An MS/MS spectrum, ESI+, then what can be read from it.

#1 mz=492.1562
strong (>30%): 145.0495 [C6H9O4+] 85.0289 [C4H5O2+] 127.0390 [C6H7O3+] 163.0599 [C6H11O5+]
medium (5-30%): 151.0239 [C4H7O6+] 97.0288 [C5H5O2+] 105.0185 [C3H5O4+] 295.0652 [C10H15O10+] 109.0287 [C6H5O2+] 99.0444 [C5H7O2+] 91.0394 [C3H7O3+]
weak (<5%): 277.0558 123.0291 69.0341 73.0291 180.0871 61.0292 144.0656 325.1133 439.8816
Annotation: Likely formula C16H26O16 ([M+NH4]+, ion C16H30NO16+). It comes off at 1.9 min.

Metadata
Species: Rumex scutatus
Instrument: Orbitrap Fusion
Study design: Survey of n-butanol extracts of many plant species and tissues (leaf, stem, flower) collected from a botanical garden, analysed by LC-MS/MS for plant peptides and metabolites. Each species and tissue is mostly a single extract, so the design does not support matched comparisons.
Material: leaf
Setting: botanical garden, adult live plants
Dataset: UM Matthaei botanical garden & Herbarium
Keywords: Plant peptides
MassIVE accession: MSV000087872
